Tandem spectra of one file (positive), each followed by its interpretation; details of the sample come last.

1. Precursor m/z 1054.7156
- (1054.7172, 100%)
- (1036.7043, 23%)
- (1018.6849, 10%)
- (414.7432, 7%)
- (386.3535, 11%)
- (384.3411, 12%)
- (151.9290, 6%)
No annotation. Retention 8.3 min.

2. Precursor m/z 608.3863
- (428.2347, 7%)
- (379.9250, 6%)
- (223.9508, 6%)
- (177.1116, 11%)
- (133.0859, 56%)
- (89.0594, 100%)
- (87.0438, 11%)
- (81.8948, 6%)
Main product ions: 177.1116 C8H17O4+, 89.0594 C4H9O2+, 87.0438 C4H7O2+. [M+NH4]+ of C26H54O14: HO-PEG13-OH, OCCOCCOCCOCCOCCOCCOCCOCCOCCOCCOCCOCCOCCO. Class: Organooxygen compounds. Confidence 0.96. Retention 4.3 min.
Structure candidates for C26H54O14 [M+NH4]+, most likely first: HO-PEG13-OH, OCCOCCOCCOCCOCCOCCOCCOCCOCCOCCOCCOCCOCCO (0.96) | none of these (0.04)

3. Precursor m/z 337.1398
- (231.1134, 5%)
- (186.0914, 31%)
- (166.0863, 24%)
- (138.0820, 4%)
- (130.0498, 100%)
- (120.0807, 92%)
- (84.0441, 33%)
C16H21N2O6+; most likely C16H20N2O6 as [M+H]+. No structure assigned. Class: Carboxylic acids and derivatives. Confidence 1.00. Retention 3.9 min.
Structure candidates for C16H20N2O6 [M+H]+, most likely first: CC(=O)NC(CCC(=O)NC(Cc1ccccc1)C(=O)O)C(=O)O (in silico) (0.19) | none of these (0.81)

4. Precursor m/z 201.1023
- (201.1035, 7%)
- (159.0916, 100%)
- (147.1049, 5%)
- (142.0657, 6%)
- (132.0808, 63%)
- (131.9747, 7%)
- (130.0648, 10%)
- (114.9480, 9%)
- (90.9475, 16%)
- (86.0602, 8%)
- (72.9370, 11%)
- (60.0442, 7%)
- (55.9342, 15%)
Fragment formulas: 159.0916 C10H11N2+, 132.0808 C9H10N+. Composition C12H13N2O+; not identified further. Confidence 0.99. Retention 4.5 min.

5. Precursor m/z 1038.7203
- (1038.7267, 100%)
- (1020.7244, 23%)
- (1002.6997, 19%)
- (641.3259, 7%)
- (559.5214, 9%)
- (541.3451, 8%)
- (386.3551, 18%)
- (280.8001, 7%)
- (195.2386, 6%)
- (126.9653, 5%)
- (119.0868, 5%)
No annotation. Retention 8.6 min.

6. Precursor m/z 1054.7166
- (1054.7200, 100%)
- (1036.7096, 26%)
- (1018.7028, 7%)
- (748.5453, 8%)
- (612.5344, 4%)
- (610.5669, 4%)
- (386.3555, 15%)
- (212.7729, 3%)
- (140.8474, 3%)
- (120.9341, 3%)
Unassigned. Retention 8.4 min.

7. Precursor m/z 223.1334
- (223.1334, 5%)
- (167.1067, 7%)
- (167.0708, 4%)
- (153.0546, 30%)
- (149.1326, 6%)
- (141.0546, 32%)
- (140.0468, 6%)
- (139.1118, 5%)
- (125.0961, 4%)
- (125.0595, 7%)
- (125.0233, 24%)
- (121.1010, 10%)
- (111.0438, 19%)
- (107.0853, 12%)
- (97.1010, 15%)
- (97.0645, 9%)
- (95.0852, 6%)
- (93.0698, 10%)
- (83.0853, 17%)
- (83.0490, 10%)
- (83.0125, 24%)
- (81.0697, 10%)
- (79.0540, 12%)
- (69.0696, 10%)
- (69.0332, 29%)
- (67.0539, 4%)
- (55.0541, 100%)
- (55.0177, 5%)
Peaks explained: 153.0546 C8H9O3+, 141.0546 C7H9O3+, 125.0233 C6H5O3+, 83.0125 C4H3O2+, 69.0332 C4H5O+, 55.0541 C4H7+. Composition C13H19O3+; not identified further. Confidence 1.00. Retention 5.1 min.

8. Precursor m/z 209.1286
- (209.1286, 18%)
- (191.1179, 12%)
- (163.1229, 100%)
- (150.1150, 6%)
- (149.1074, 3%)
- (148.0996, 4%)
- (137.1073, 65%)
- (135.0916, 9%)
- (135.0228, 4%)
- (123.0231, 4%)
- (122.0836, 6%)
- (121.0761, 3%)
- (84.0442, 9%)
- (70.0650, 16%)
Fragment formulas: 191.1179 C11H15N2O+, 163.1229 C10H15N2+, 137.1073 C8H13N2+, 70.0650 C4H8N+. Composition C11H17N2O2+; not identified further. Confidence 1.00. Retention 4.6 min.

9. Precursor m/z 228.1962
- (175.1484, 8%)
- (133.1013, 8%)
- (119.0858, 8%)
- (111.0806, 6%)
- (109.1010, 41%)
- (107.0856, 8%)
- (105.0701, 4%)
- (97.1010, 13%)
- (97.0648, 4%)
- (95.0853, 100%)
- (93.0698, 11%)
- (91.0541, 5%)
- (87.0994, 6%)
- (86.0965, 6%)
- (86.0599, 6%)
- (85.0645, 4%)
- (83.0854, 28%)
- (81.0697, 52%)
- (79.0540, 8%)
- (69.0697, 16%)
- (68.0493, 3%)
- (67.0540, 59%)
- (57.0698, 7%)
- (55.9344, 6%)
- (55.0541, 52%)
Fragment formulas: 109.1010 C8H13+, 95.0853 C7H11+, 83.0854 C6H11+, 81.0697 C6H9+, 67.0540 C5H7+, 55.0541 C4H7+. Composition C13H26NO2+; not identified further. Confidence 1.00. Retention 7.9 min.

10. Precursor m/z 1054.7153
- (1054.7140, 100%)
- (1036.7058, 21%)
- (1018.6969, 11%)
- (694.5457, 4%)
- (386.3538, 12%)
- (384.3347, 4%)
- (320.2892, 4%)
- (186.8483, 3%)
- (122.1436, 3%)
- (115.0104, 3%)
No annotation. Retention 8.6 min.

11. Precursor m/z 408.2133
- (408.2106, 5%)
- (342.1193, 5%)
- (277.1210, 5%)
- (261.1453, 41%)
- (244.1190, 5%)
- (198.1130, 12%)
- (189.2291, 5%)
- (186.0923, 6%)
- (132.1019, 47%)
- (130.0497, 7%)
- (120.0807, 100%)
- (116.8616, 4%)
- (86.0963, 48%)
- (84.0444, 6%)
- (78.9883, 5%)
Main product ions: 198.1130 C10H16NO3+, 132.1019 C6H14NO2+, 130.0497 C5H8NO3+, 120.0807 C8H10N+, 86.0963 C5H12N+, 84.0444 C4H6NO+. C20H30N3O6+; most likely C20H29N3O6 as [M+H]+. No structure assigned. Class: Carboxylic acids and derivatives. Confidence 1.00. Retention 4.0 min.
Structure candidates for C20H29N3O6 [M+H]+, most likely first: CC(C)CC(NC(=O)CCC(NC(=O)C(N)Cc1ccccc1)C(=O)O)C(=O)O (in silico) (0.16) | none of these (0.84)

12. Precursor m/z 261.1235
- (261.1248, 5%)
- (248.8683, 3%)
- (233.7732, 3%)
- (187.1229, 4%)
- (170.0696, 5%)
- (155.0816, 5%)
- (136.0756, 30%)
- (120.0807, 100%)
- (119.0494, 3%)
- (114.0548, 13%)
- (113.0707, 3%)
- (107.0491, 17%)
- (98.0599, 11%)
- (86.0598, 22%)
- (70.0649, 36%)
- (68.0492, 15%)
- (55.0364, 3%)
Assigned ions: 120.0807 C8H10N+, 70.0649 C4H8N+. Composition C14H17N2O3+; not identified further. Class: Carboxylic acids and derivatives. Confidence 1.00. Retention 4.2 min.

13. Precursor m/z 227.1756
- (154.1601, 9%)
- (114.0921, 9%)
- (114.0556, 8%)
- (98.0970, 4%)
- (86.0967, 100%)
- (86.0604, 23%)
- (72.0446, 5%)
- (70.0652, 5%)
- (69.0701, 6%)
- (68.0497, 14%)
Fragment formulas: 86.0967 C5H12N+, 86.0604 C4H8NO+, 68.0497 C4H6N+. C12H23N2O2+; most likely C12H22N2O2 as [M+H]+. No structure assigned. Class: Carboxylic acids and derivatives. Confidence 0.90. Retention 5.5 min.
Structure candidates for C12H22N2O2 [M+H]+, most likely first: Cyclo(L-leucyl-leucyl), CC(C)CC1NC(=O)C(CC(C)C)NC1=O (0.48) | Cyclo-(Leu-Ile), CCC(C)C1N=C(O)C(CC(C)C)N=C1O (0.04) | none of these (0.48)

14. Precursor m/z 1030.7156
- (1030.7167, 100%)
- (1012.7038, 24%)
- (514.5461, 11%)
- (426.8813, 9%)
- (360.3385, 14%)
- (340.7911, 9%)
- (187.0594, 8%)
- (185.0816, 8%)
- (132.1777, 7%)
No annotation. Retention 8.6 min.

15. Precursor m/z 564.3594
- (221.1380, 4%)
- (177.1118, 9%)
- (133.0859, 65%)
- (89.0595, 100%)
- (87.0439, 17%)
Assigned ions: 221.1380 C10H21O5+, 177.1118 C8H17O4+, 89.0595 C4H9O2+, 87.0439 C4H7O2+. C24H50O13, [M+NH4]+: dodecaethylene glycol or an isomer (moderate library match). OCCOCCOCCOCCOCCOCCOCCOCCOCCOCCOCCOCCO. Retention 4.1 min.

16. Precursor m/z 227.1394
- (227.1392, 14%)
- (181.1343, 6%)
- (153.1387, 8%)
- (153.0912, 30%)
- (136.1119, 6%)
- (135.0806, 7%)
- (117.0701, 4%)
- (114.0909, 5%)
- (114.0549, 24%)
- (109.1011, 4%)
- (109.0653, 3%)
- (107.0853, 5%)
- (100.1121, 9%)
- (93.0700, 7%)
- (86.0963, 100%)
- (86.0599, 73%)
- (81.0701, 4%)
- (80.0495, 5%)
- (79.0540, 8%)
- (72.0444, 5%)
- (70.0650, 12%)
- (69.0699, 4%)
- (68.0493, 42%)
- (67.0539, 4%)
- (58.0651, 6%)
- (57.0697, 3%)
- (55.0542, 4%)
Fragments: 153.0912 C9H13O2+, 86.0963 C5H12N+, 86.0599 C4H8NO+, 68.0493 C4H6N+. C11H19N2O3+; most likely C11H18N2O3 as [M+H]+. No structure assigned. Class: Carboxylic acids and derivatives. Confidence 1.00. Retention 4.5 min.
Structure candidates for C11H18N2O3 [M+H]+, most likely first: CC(C)CC1NC(=O)C2C(O)CCN2C1=O (0.11) | none of these (0.89)

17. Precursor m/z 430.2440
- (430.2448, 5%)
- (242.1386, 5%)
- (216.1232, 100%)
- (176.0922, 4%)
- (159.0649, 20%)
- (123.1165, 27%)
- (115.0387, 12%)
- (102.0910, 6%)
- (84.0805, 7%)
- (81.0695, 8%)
Fragment formulas: 216.1232 C10H18NO4+, 159.0649 C7H11O4+, 123.1165 C9H15+, 115.0387 C5H7O3+. Composition C21H36NO8+; not identified further. Class: Carboxylic acids and derivatives. Confidence 0.99. Retention 4.5 min.

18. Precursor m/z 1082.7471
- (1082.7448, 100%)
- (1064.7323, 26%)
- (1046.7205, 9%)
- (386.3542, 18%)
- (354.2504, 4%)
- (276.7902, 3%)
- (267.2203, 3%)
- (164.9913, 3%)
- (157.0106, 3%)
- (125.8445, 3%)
No annotation. Retention 8.5 min.

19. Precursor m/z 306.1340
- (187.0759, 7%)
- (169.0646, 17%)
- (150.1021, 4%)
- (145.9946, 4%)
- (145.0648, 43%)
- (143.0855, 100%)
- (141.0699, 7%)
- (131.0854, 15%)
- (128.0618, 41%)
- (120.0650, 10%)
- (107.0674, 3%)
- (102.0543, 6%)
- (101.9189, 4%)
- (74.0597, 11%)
Assigned ions: 169.0646 C12H9O+, 145.0648 C10H9O+, 143.0855 C11H11+, 131.0854 C10H11+, 120.0650 C4H10NO3+, 74.0597 C3H8NO+. C16H20NO5+; most likely C16H19NO5 as [M+H]+. No structure assigned. Confidence 0.75. Retention 5.7 min.

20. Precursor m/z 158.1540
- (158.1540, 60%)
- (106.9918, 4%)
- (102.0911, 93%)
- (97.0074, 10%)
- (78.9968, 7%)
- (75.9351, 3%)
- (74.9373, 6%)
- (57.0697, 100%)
Peaks explained: 102.0911 C5H12NO+, 57.0697 C4H9+. C9H20NO+; most likely C9H19NO as [M+H]+. No structure assigned. Confidence 0.94. Retention 7.9 min.

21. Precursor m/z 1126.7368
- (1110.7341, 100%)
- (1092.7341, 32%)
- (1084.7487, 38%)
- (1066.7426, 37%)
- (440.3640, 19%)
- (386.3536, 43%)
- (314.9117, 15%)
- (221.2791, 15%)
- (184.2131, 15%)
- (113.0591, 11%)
Unknown. Retention 8.6 min.

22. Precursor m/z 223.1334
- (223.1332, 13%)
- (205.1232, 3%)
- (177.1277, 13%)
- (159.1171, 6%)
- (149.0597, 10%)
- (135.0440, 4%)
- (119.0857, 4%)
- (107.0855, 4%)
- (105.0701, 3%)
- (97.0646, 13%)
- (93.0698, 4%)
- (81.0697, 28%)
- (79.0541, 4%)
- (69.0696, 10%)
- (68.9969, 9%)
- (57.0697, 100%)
Fragments: 177.1277 C12H17O+, 149.0597 C9H9O2+, 97.0646 C6H9O+, 81.0697 C6H9+, 69.0696 C5H9+, 57.0697 C4H9+. Composition C13H19O3+; not identified further. Confidence 1.00. Retention 7.9 min.

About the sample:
Organism: Amycolatopsis japonicum
MS platform: Orbitrap ID-X
Preparation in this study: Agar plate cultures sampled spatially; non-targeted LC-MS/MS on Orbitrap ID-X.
Sample: setting: agar plate
Study: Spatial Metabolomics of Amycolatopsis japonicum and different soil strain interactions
Keywords: Amycolatopsis japonicum, Soil bacteria, Metabolic interaction
